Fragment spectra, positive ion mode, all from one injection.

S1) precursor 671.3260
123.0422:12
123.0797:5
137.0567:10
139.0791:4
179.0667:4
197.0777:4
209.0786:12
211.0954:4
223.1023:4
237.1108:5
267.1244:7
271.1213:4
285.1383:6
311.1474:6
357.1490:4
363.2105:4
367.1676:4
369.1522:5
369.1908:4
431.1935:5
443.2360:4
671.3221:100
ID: Unknown. Eluted at 351 s.

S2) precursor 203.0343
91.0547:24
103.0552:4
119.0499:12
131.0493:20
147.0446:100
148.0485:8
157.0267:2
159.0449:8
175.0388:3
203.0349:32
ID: Ion formula C11H7O4+; adduct and structure open. Eluted at 395 s.
Peaks:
103.0552 C8H7+ loss of C3O4
119.0499 C8H7O+ loss of C3O3
131.0493 C9H7O+ loss of C2O3
147.0446 C9H7O2+ loss of C2O2
159.0449 C10H7O2+ loss of CO2
203.0349 C11H7O4+ (precursor)

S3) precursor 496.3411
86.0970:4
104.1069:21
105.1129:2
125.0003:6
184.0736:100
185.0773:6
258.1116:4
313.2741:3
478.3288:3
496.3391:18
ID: [M+H]+ of LPC 16:0, C24H50NO7P (rule-based lipid annotation). Eluted at 421 s.
Peaks:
86.0970 C5H12N+
104.1069 C5H14NO+
125.0003 C2H6O4P+
184.0736 C5H15NO4P+
496.3391 C24H51NO7P+ (precursor)

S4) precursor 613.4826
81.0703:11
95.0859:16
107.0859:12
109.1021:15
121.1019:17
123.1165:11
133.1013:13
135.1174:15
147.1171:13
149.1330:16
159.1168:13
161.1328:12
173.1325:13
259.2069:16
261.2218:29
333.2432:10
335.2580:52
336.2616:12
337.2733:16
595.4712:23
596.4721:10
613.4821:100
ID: Ion formula C39H65O5+; adduct and structure open. Eluted at 569 s.
Peaks:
81.0703 C6H9+
95.0859 C7H11+
107.0859 C8H11+
109.1021 C8H13+
121.1019 C9H13+
123.1165 C9H15+
133.1013 C10H13+
135.1174 C10H15+
147.1171 C11H15+
149.1330 C11H17+
159.1168 C12H15+
161.1328 C12H17+
173.1325 C13H17+
259.2069 C18H27O+
261.2218 C18H29O+
333.2432 C21H33O3+
335.2580 C21H35O3+
337.2733 C21H37O3+
595.4712 C39H63O4+ loss of H2O
613.4821 C39H65O5+ (precursor)

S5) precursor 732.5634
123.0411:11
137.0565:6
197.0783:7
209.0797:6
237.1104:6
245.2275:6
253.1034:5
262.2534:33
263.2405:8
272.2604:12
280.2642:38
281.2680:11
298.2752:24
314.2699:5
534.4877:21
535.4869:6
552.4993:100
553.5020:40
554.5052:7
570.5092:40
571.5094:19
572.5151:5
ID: Likely formula C40H77NO10 ([M+H]+, ion C40H78NO10+). Eluted at 572 s.
Peaks:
245.2275 C18H29+
262.2534 C18H32N+
280.2642 C18H34NO+
298.2752 C18H36NO2+
314.2699 C18H36NO3+
534.4877 C34H64NO3+
535.4869 C38H63O+
552.4993 C34H66NO4+
570.5092 C34H68NO5+
571.5094 C38H67O3+

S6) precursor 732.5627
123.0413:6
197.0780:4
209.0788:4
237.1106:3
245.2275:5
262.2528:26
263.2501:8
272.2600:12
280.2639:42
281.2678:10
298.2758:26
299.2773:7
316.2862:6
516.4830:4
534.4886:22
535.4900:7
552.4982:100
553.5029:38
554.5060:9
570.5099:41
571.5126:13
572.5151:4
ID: Likely formula C40H77NO10 ([M+H]+, ion C40H78NO10+). Eluted at 574 s.
Peaks:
245.2275 C18H29+
262.2528 C18H32N+
272.2600 C16H34NO2+
280.2639 C18H34NO+
298.2758 C18H36NO2+
316.2862 C18H38NO3+
534.4886 C34H64NO3+
552.4982 C34H66NO4+
570.5099 C34H68NO5+

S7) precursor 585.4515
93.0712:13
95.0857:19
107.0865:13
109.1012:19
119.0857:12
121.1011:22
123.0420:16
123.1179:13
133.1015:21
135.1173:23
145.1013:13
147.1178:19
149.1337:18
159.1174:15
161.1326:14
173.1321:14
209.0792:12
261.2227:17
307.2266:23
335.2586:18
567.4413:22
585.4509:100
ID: Tentative composition C37H61O5+. Eluted at 581 s.
Peaks:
95.0857 C7H11+
107.0865 C8H11+
109.1012 C8H13+
119.0857 C9H11+
121.1011 C9H13+
123.1179 C9H15+
133.1015 C10H13+
135.1173 C10H15+
145.1013 C11H13+
147.1178 C11H15+
149.1337 C11H17+
159.1174 C12H15+
161.1326 C12H17+
173.1321 C13H17+
261.2227 C18H29O+
307.2266 C19H31O3+
335.2586 C21H35O3+
567.4413 C37H59O4+ loss of H2O
585.4509 C37H61O5+ (precursor)

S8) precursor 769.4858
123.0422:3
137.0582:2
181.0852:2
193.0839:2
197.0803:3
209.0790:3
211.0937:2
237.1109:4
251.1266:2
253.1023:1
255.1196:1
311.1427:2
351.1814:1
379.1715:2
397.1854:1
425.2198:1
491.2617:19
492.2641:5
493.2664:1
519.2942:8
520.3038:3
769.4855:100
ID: Not annotated. Eluted at 581 s.

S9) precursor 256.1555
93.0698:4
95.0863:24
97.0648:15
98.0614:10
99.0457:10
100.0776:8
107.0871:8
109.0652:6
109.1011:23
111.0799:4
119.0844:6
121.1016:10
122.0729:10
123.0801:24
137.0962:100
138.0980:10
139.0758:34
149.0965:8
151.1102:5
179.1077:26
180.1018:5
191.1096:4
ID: Ion formula C13H22NO4+; adduct and structure open. Eluted at 674 s.
Peaks:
93.0698 C7H9+
95.0863 C7H11+
97.0648 C6H9O+
109.0652 C7H9O+
109.1011 C8H13+
111.0799 C7H11O+
121.1016 C9H13+
123.0801 C8H11O+
137.0962 C9H13O+
139.0758 C8H11O2+
149.0965 C10H13O+
179.1077 C11H15O2+ loss of C2H7NO2
180.1018 C10H14NO2+ loss of C3H8O2

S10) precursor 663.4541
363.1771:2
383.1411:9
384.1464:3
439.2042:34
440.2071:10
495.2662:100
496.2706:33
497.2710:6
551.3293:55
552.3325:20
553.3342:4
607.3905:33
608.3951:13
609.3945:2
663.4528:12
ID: Putatively Tris(2,4-di-tert-butylphenyl)phosphate (C42H63O4P, [M+H]+): CC(C)(C)c1ccc(OP(=O)(Oc2ccc(C(C)(C)C)cc2C(C)(C)C)Oc2ccc(C(C)(C)C)cc2C(C)(C)C)c(C(C)(C)C)c1. Eluted at 690 s.
Peaks:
383.1411 C22H24O4P+
439.2042 C26H32O4P+
495.2662 C30H40O4P+
551.3293 C34H48O4P+
607.3905 C38H56O4P+ loss of C4H8
663.4528 C42H64O4P+ (precursor)

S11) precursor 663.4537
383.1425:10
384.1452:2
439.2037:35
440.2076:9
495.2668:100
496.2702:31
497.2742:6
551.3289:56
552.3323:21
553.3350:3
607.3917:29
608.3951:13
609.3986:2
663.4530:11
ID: [M+H]+, C42H63O4P, CC(C)(C)c1ccc(OP(=O)(Oc2ccc(C(C)(C)C)cc2C(C)(C)C)Oc2ccc(C(C)(C)C)cc2C(C)(C)C)c(C(C)(C)C)c1, Tris(2,4-di-tert-butylphenyl)phosphate [level 2]. Eluted at 694 s.
Peaks:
383.1425 C22H24O4P+
439.2037 C26H32O4P+
495.2668 C30H40O4P+
551.3289 C34H48O4P+
607.3917 C38H56O4P+ loss of C4H8
663.4530 C42H64O4P+ (precursor)

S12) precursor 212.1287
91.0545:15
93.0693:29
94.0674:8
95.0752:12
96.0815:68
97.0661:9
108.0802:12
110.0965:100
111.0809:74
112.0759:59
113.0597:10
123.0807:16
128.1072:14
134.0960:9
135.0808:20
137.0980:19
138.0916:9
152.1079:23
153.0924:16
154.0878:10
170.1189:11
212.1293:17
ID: Ion formula C11H18NO3+; adduct and structure open. Eluted at 788 s.
Peaks:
91.0545 C7H7+
93.0693 C7H9+
96.0815 C6H10N+
108.0802 C7H10N+
110.0965 C7H12N+
111.0809 C7H11O+
112.0759 C6H10NO+
113.0597 C6H9O2+ loss of C5H9NO
123.0807 C8H11O+ loss of C3H7NO2
128.1072 C7H14NO+ loss of C4H4O2
134.0960 C9H12N+ loss of C2H6O3
135.0808 C9H11O+ loss of C2H7NO2
138.0916 C8H12NO+ loss of C3H6O2
152.1079 C9H14NO+ loss of C2H4O2
170.1189 C9H16NO2+ loss of C2H2O
212.1293 C11H18NO3+ (precursor)

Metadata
Source given for the study: food metagenome
Acquired on: maXis
Extract: ethanol
Method: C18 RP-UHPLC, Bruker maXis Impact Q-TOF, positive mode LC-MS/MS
Material: food and beverage
Title: Global Foodomics dataset 3500
